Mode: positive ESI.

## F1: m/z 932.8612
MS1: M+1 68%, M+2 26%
265.2514:0.06[C18H33O+] 603.5330:0.67[C39H71O4+] 604.5375:0.28 605.5464:0.15 631.5635:0.11[C41H75O4+] 632.5693:0.05 633.5801:1.00[C41H77O4+] 634.5829:0.48 635.5874:0.19 636.5986:0.05 932.8586:0.29[precursor]
Annotation: Lipid: TG 56:2 (C59H110O6, [M+NH4]+). Only the total of carbons and double bonds is known. tR 10.2 min. Energy setting: 20.

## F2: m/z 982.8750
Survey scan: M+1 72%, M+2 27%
161.1304:0.05 243.2086:0.04 261.2220:0.14[C18H29O+] 262.2251:0.05 263.2334:0.07 425.3907:0.05 597.4869:1.00[C39H65O4+] 598.4860:0.32[C38H64NO4+] 685.5469:0.06 685.6114:0.69[C45H81O4+] 686.6182:0.38[C45H82O4+•] 687.6238:0.83 687.6506:0.29[C42H87O6+] 688.6326:0.37[C45H84O4+•] 689.6425:0.08[C45H85O4+] 947.8345:0.04 965.8221:0.10 965.8591:0.20[C63H113O6+ (loss of NH3)] 966.8328:0.19 966.8740:0.11 967.8683:0.04 982.8779:0.64[precursor]
Annotation: Ion formula C63H116NO6+; adduct and structure open. Likely class: Glycerolipids. Estimated probability 1.00. tR 10.2 min. Energy setting: 20.

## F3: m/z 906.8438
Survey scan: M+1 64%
577.5150:0.39 578.5184:0.14 605.5474:1.00[C39H73O4+] 606.5541:0.49 607.5616:0.61 608.5657:0.26 633.5820:0.35[C41H77O4+] 634.5828:0.11 634.6039:0.04 906.8452:0.26[precursor]
Annotation: Lipid: TG 54:1 (C57H108O6, [M+NH4]+). Only the total of carbons and double bonds is known. tR 10.2 min. Energy setting: 20.

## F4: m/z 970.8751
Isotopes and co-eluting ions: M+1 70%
263.2353:0.07[C18H31O+] 599.5014:0.65[C39H67O4+] 600.5047:0.31 601.5066:0.06 671.5977:0.05[C44H79O4+] 673.6082:1.00 674.6130:0.48 675.6128:0.19[C43H81NO4+•] 953.8091:0.05 953.8563:0.14[C62H113O6+ (loss of NH3)] 954.8448:0.10[C61H112NO6+ (loss of CH4)] 970.8761:0.38[precursor]
Annotation: [M+NH4]+ of TG 59:4, C62H112O6 (rule-based lipid annotation). Sum composition; the individual chains are not resolved. tR 10.2 min. Energy setting: 20.

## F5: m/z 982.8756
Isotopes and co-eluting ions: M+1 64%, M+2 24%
135.1011:0.05[C6H15O3+] 243.2124:0.09 245.2265:0.08[C18H29+] 261.2196:0.10 317.2540:0.15 368.6827:0.07 597.4832:1.00 598.4908:0.39 599.4702:0.11[C38H63O5+] 599.4983:0.05 685.6069:0.71 686.6164:0.32 687.5968:0.24 687.6270:0.72[C45H83O4+] 688.6341:0.44[C45H84O4+•] 689.6324:0.10 689.6661:0.06 694.8269:0.05 965.8550:0.18[C63H113O6+ (loss of NH3)] 966.8548:0.18 967.8272:0.06 982.8694:0.59[precursor]
Annotation: triacylglycerol; TG 60:5; C63H112O6; [M+NH4]+. tR 10.2 min. Energy setting: 20.

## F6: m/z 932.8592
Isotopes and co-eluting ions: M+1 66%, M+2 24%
263.2363:0.06[C18H31O+] 265.2523:0.05[C18H33O+] 575.5023:0.36[C37H67O4+] 576.5019:0.19[C36H66NO4+] 603.5331:0.89[C39H71O4+] 604.5369:0.38 605.5428:0.11 631.5645:0.28[C41H75O4+] 632.5660:0.14 633.5792:1.00[C41H77O4+] 634.5838:0.46 635.5939:0.58[C41H79O4+] 636.5956:0.30[C40H78NO4+] 659.5938:0.36[C43H79O4+] 660.5962:0.18 932.8595:0.48[precursor]
Annotation: Ion formula C59H114NO6+; adduct and structure open. Likely class: Glycerolipids. Estimated probability 1.00. tR 10.2 min. Energy setting: 20.

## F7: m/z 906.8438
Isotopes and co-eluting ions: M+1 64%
267.2658:0.04 577.5158:0.30[C37H69O4+] 578.5194:0.12 605.4725:0.04 605.5475:1.00[C39H73O4+] 606.5510:0.41 607.5623:0.64[C39H75O4+] 608.5629:0.23 633.5770:0.31 634.5839:0.16 906.8471:0.26[precursor]
Annotation: Ion formula C57H112NO6+; adduct and structure open. Likely class: Glycerolipids. Estimated probability 1.00. tR 10.2 min. Energy setting: 20.

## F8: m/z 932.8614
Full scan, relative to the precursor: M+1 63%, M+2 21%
109.1013:0.06[C8H13+] 123.1165:0.04 263.2344:0.12 575.5031:0.78[C37H67O4+] 576.5032:0.37 577.5077:0.08 603.5318:0.81[C39H71O4+] 604.5366:0.38 605.5450:0.09 631.5641:0.45[C41H75O4+] 632.5658:0.20 633.5786:0.74[C41H77O4+] 634.5826:0.29 635.5942:1.00[C41H79O4+] 636.5984:0.43 637.5990:0.09 659.5941:0.78[C43H79O4+] 660.5970:0.38 661.5994:0.08 932.8618:0.58[precursor]
Annotation: Lipid: TG 56:2 (C59H110O6, [M+NH4]+). tR 10.2 min. Energy setting: 20.

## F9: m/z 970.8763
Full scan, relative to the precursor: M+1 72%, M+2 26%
411.3822:0.05[C26H51O3+] 599.5027:0.70[C39H67O4+] 600.5051:0.28 601.4941:0.05 671.5971:0.09[C44H79O4+] 673.6108:1.00[C44H81O4+] 674.6124:0.50[C43H80NO4+] 675.6169:0.17 675.6468:0.05 676.6299:0.05 953.8383:0.11 953.8789:0.06 954.8530:0.12[C61H112NO6+ (loss of CH4)] 970.8752:0.45[precursor]
Annotation: Ion formula C62H116NO6+; adduct and structure open. Likely class: Glycerolipids. Estimated probability 0.99. tR 10.2 min. Energy setting: 20.

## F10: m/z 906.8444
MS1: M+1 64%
109.1066:0.10 121.1000:0.07 123.1137:0.05 137.1322:0.08[C10H17+] 149.1308:0.15 239.2432:0.06 577.5171:0.51[C37H69O4+] 578.5157:0.16[C36H68NO4+] 605.5488:1.00[C39H73O4+] 606.5577:0.44 607.5578:0.81 608.5593:0.26 608.5906:0.06 609.5817:0.07[C39H77O4+] 633.5835:0.38[C41H77O4+] 634.5720:0.06 634.5967:0.08 635.5864:0.04 906.8579:0.20[precursor]
Annotation: Ion formula C57H112NO6+; adduct and structure open. Likely class: Glycerolipids. Estimated probability 1.00. tR 10.2 min. Energy setting: 20.

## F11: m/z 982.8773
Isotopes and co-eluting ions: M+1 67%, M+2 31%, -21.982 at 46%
133.1004:0.09[C10H13+] 155.1743:0.08 161.1350:0.13 165.1295:0.07 175.1495:0.07 261.2195:0.19 523.4598:0.12 597.4761:0.50[C38H63NO4+•] 597.5117:0.16 598.4791:0.20 683.6142:0.07[C42H83O6+] 685.6189:0.74 686.5927:0.10 687.6278:0.64[C45H83O4+] 688.6051:0.16 688.6421:0.20[C41H86NO6+] 689.5756:0.07[C43H77O6+] 689.6503:0.11[C48H83NO+•] 965.8323:0.16 965.8718:0.14[C63H115NO5+•] 980.8032:0.14 982.8737:1.00[precursor]
Annotation: Ion formula C63H116NO6+; adduct and structure open. Likely class: Glycerolipids. Estimated probability 0.98. tR 10.3 min. Energy setting: 20.

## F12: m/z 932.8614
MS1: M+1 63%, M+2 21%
109.1012:0.04[C8H13+] 263.2355:0.12[C18H31O+] 575.5019:0.88[C37H67O4+] 576.5047:0.38 577.5081:0.08 603.5331:0.48[C39H71O4+] 604.5352:0.23 631.5634:0.36[C41H75O4+] 632.5696:0.19 633.5782:0.30[C41H77O4+] 634.5804:0.13 635.5940:1.00[C41H79O4+] 636.5983:0.43 637.6039:0.10 659.5940:0.80[C43H79O4+] 660.5978:0.39 661.6018:0.08 932.8592:0.56[precursor]
Annotation: triacylglycerol; TG 56:2; C59H110O6; [M+NH4]+. tR 10.3 min. Energy setting: 20.

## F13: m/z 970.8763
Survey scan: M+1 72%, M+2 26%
263.2379:0.06[C18H31O+] 599.5010:0.76[C39H67O4+] 600.4915:0.20 600.5128:0.27[C39H68O4+•] 601.4979:0.10 671.5941:0.14[C44H79O4+] 673.6131:1.00[C44H81O4+] 674.6132:0.57 675.6237:0.24 676.6323:0.05 953.8543:0.13[C62H113O6+ (loss of NH3)] 953.8899:0.05 954.8459:0.08[C61H112NO6+ (loss of CH4)] 970.8716:0.50[precursor]
Annotation: [M+NH4]+ of TG 59:4, C62H112O6 (rule-based lipid annotation). Only the total of carbons and double bonds is known. tR 10.3 min. Energy setting: 20.

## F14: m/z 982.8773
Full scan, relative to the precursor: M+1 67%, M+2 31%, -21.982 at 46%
245.2125:0.13[C14H29O3+] 261.2239:0.11 262.2302:0.12[C18H30O+•] 337.2673:0.16 397.0421:0.15 528.4178:0.14 543.4468:0.12 597.5074:0.40[C36H69O6+] 598.4937:0.80[C39H66O4+•] 599.5012:0.39[C39H67O4+] 664.6328:0.12 685.6048:0.27 686.5945:0.27 687.6157:1.00[C44H81NO4+•] 687.6479:0.56[C42H87O6+] 688.6317:0.80 702.5148:0.22 965.8558:0.53[C63H113O6+ (loss of NH3)] 966.8796:0.27 967.5406:0.16 979.8702:0.12 982.8679:0.45
Annotation: Ion formula C63H116NO6+; adduct and structure open. Likely class: Glycerolipids. Estimated probability 0.96. tR 10.3 min. Energy setting: 20.

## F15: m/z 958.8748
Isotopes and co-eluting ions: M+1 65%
263.2309:0.08 397.3659:0.04[C25H49O3+] 601.5180:1.00[C39H69O4+] 602.5223:0.47 603.5245:0.09 659.5933:0.86[C43H79O4+] 660.5953:0.41 661.6099:0.94[C43H81O4+] 662.6141:0.43 663.6193:0.07 941.8301:0.05 942.8449:0.06[C60H112NO6+ (loss of CH4)] 958.8771:0.49[precursor]
Annotation: Ion formula C61H116NO6+; adduct and structure open. Likely class: Glycerolipids. Estimated probability 1.00. tR 10.3 min. Energy setting: 20.

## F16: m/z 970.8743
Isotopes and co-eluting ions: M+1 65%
123.1165:0.05 261.2220:0.06[C18H29O+] 599.4996:0.96 600.5042:0.46 671.5870:0.15[C43H77NO4+•] 672.5972:0.09 673.6130:1.00[C44H81O4+] 674.6140:0.48 675.6243:0.42 676.6107:0.11 676.6303:0.06 677.6158:0.04 953.8569:0.14[C62H113O6+ (loss of NH3)] 954.8607:0.13[C62H114O6+•] 955.8621:0.06 970.8783:0.43[precursor]
Annotation: Lipid: TG 59:4 (C62H112O6, [M+NH4]+). Sum composition; the individual chains are not resolved. tR 10.3 min. Energy setting: 20.

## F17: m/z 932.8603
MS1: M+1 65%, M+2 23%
109.1015:0.05[C8H13+] 123.1168:0.05 263.2360:0.12[C18H31O+] 575.5020:1.00[C37H67O4+] 576.5069:0.46 577.5067:0.07 603.5314:0.34[C39H71O4+] 604.5380:0.14 631.5641:0.29[C41H75O4+] 632.5679:0.12 633.5762:0.07 635.5946:0.94[C41H79O4+] 636.5983:0.43 637.5985:0.10 659.5953:0.92[C43H79O4+] 660.5992:0.48 661.5986:0.10 932.8628:0.54[precursor]
Annotation: Level 3: TG 56:2 | C59H110O6 | [M+NH4]+. Only the total of carbons and double bonds is known. tR 10.3 min. Energy setting: 20.

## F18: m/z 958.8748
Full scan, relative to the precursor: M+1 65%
263.2372:0.08[C18H31O+] 265.2513:0.04[C18H33O+] 601.5161:1.00[C39H69O4+] 602.5192:0.44 603.5241:0.08 659.5947:0.85[C43H79O4+] 660.5967:0.43[C42H78NO4+] 661.6091:0.89[C43H81O4+] 662.6143:0.39 663.6176:0.09 941.8500:0.05[C61H113O6+ (loss of NH3)] 958.8738:0.51[precursor]
Annotation: Ion formula C61H116NO6+; adduct and structure open. Likely class: Glycerolipids. Estimated probability 1.00. tR 10.3 min. Energy setting: 20.

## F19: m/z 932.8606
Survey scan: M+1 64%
109.1014:0.04[C8H13+] 245.2261:0.04[C18H29+] 263.2367:0.12[C18H31O+] 575.5020:1.00[C37H67O4+] 576.5054:0.43 577.5081:0.07 603.5333:0.25[C39H71O4+] 604.5385:0.13 631.5651:0.21[C41H75O4+] 632.5638:0.12[C40H74NO4+] 633.5740:0.06 635.5951:0.90[C41H79O4+] 636.5964:0.41 637.6015:0.08 659.5941:0.87[C43H79O4+] 660.5986:0.49 661.6031:0.10 932.8591:0.43[precursor]
Annotation: Ion formula C59H114NO6+; adduct and structure open. Likely class: Glycerolipids. Estimated probability 1.00. tR 10.3 min. Energy setting: 20.

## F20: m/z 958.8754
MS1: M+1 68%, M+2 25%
263.2359:0.07[C18H31O+] 265.2490:0.06 601.5172:1.00[C39H69O4+] 602.5218:0.43 603.5225:0.10 659.5953:0.82[C43H79O4+] 660.5978:0.41 661.6095:0.94[C43H81O4+] 662.6147:0.41 663.6239:0.07 941.8503:0.06[C61H113O6+ (loss of NH3)] 942.8507:0.05[C60H112NO6+ (loss of CH4)] 958.8752:0.51[precursor]
Annotation: [M+NH4]+ of TG 58:3, C61H112O6 (rule-based lipid annotation). tR 10.3 min. Energy setting: 20.

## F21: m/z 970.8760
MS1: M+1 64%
123.1222:0.05 135.1224:0.07 243.2080:0.05 544.4901:0.07 599.4907:0.31[C38H65NO4+•] 599.5153:0.30 600.4984:0.30[C38H66NO4+] 600.5309:0.14 601.5120:0.05 671.5928:0.18 671.6234:0.14[C44H81NO3+•] 672.5712:0.05 672.6170:0.07[C40H82NO6+] 673.6002:1.00[C43H79NO4+•] 674.5884:0.16[C43H78O5+•] 674.6242:0.30[C44H82O4+•] 675.6188:0.26[C43H81NO4+•] 676.6364:0.08 953.8590:0.08[C62H113O6+ (loss of NH3)] 954.8327:0.10 970.8869:0.51[precursor]
Annotation: Ion formula C62H116NO6+; adduct and structure open. Likely class: Glycerolipids. Estimated probability 0.93. tR 10.3 min. Energy setting: 20.

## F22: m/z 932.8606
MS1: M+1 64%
109.1017:0.05[C8H13+] 245.2256:0.04[C18H29+] 263.2370:0.10[C18H31O+] 575.5015:1.00[C37H67O4+] 576.5037:0.38 577.5098:0.08 603.5311:0.20[C39H71O4+] 604.5367:0.09 631.5611:0.18 632.5599:0.07[C40H74NO4+] 635.5931:0.81 636.5989:0.38 637.6000:0.10 659.5950:0.90[C43H79O4+] 660.5969:0.39 661.6035:0.08 932.8616:0.46[precursor]
Annotation: [M+NH4]+ of TG 56:2, C59H110O6 (rule-based lipid annotation). Sum composition; the individual chains are not resolved. tR 10.3 min. Energy setting: 20.

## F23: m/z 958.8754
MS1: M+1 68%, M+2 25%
263.2364:0.08[C18H31O+] 265.2502:0.05 601.5172:1.00[C39H69O4+] 602.5181:0.47 603.5263:0.09 659.5945:0.83[C43H79O4+] 660.5976:0.40 661.6100:0.93[C43H81O4+] 662.6145:0.50 663.6155:0.11 941.8566:0.07[C61H113O6+ (loss of NH3)] 958.8759:0.48[precursor]
Annotation: Ion formula C61H116NO6+; adduct and structure open. Likely class: Glycerolipids. Estimated probability 1.00. tR 10.3 min. Energy setting: 20.

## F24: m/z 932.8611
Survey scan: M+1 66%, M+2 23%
239.2367:0.04[C16H31O+] 245.2287:0.06 263.2315:0.13 575.5015:1.00[C37H67O4+] 576.5035:0.39 577.5045:0.08 603.5056:0.07 603.5396:0.11 604.5362:0.09 631.5629:0.15[C41H75O4+] 632.5579:0.04[C40H74NO4+] 632.5844:0.05[C37H78NO6+] 635.5948:0.83[C41H79O4+] 636.6006:0.37 637.5933:0.08 659.5945:0.84[C43H79O4+] 660.5987:0.42 661.5996:0.08 932.8632:0.42[precursor]
Annotation: Lipid: TG 56:2 (C59H110O6, [M+NH4]+). tR 10.3 min. Energy setting: 20.

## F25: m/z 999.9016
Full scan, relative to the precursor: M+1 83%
121.0954:0.18 137.0927:0.13[C4H13N2O3+] 151.1513:0.20 154.1290:0.19 260.1973:0.23 261.2152:0.34 261.9756:0.19 484.7887:0.14 557.4743:0.32[C33H65O6+] 598.4465:0.51 598.4976:1.00[C39H66O4+•] 599.4700:0.37 601.5091:0.14[C38H67NO4+•] 625.5728:0.20[C39H77O5+] 630.6151:0.14[C42H80NO2+] 699.6255:0.91 700.6127:0.58[C44H80N2O4+•] 703.6469:0.59[C45H85NO4+•] 711.5012:0.14 940.8563:0.16[C60H112N2O5+•] 980.8445:0.27 997.8956:0.30
Annotation: Ion formula C63H119N2O6+; adduct and structure open. This ion alone may not settle the call. Estimated probability 0.98. tR 10.4 min. Energy setting: 20.

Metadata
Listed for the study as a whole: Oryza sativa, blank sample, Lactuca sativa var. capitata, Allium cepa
Instrument: Waters Xevo G2 Q-Tof
Run details: organism: Glycine max; tissue: seed
Title: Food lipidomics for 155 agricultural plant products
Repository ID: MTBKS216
